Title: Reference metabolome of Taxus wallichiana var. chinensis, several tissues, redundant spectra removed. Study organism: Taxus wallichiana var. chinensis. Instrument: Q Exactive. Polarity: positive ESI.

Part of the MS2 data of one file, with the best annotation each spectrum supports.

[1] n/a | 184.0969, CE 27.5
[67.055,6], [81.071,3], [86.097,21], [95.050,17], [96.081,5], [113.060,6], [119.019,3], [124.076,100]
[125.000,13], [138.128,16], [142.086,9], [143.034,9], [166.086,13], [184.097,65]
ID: Ion formula C9H14NO3+; adduct and structure open. (p = 1.00).
Peak formulas, by exact mass: m/z 67.055 C5H7+; m/z 86.097 C5H12N+ (C4H2O3 lost); m/z 95.050 C6H7O+ (C3H7NO2 lost); m/z 96.081 C6H10N+ (C3H4O3 lost); m/z 113.060 C6H9O2+ (C3H5NO lost); m/z 124.076 C7H10NO+ (C2H4O2 lost); m/z 142.086 C7H12NO2+ (C2H2O lost); m/z 166.086 C9H12NO2+ (H2O lost); m/z 184.097 C9H14NO3+ precursor

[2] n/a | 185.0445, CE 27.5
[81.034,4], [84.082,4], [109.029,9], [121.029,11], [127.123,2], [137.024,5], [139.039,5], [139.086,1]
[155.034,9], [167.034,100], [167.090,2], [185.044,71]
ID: C8H9O5+; most likely C8H8O5 as [M+H]+. No structure assigned. (p = 0.93).
Peak formulas, by exact mass: m/z 109.029 C6H5O2+ (C2H4O3 lost); m/z 121.029 C7H5O2+ (CH2O2 + H2O lost); m/z 137.024 C7H5O3+ (CH4O2 lost); m/z 139.039 C7H7O3+ (CH2O2 lost); m/z 155.034 C7H7O4+ (CH2O lost); m/z 167.034 C8H7O4+ (H2O lost); m/z 185.044 C8H9O5+ precursor

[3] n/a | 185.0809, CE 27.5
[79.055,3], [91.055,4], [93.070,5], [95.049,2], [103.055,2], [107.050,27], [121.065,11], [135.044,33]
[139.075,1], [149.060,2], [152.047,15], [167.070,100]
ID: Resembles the [M+H]+ spectrum of (3,5-dimethoxyphenyl)methan-1-ol (COc1cc(CO)cc(OC)c1, m/z 169.0859); the precursor differs by +O. So [M+H]+ of C9H12O4. Treat the relationship as a lead only.
Peak formulas, by exact mass: m/z 79.055 C6H7+; m/z 91.055 C7H7+ (C2H6O4 lost); m/z 93.070 C7H9+ (C2H4O4 lost); m/z 95.049 C6H7O+ (C3H6O3 lost); m/z 107.050 C7H7O+ (C2H6O3 lost); m/z 121.065 C8H9O+ (CH2O2 + H2O lost); m/z 139.075 C8H11O2+ (CH2O2 lost); m/z 152.047 C8H8O3+•; m/z 167.070 C9H11O3+ (H2O lost)

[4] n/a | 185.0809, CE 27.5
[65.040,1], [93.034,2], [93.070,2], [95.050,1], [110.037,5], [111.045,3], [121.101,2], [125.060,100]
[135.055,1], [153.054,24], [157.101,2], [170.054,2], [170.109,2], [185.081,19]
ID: Ion formula C9H13O4+; adduct and structure open. (p = 1.00).
Peak formulas, by exact mass: m/z 125.060 C7H9O2+ (C2H4O2 lost); m/z 153.054 C8H9O3+ (CH4O lost); m/z 185.081 C9H13O4+ precursor

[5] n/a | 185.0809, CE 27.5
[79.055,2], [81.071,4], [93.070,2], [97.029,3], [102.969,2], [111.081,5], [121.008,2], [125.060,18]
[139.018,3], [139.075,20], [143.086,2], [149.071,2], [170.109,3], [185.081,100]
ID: C9H13O4+; most likely C9H12O4 as [M+H]+. No structure assigned. (p = 0.93).
Peak formulas, by exact mass: m/z 79.055 C6H7+; m/z 81.071 C6H9+; m/z 93.070 C7H9+ (C2H4O4 lost); m/z 97.029 C5H5O2+ (C4H8O2 lost); m/z 111.081 C7H11O+ (C2H2O3 lost); m/z 125.060 C7H9O2+ (C2H4O2 lost); m/z 139.075 C8H11O2+ (CH2O2 lost); m/z 185.081 C9H13O4+ precursor
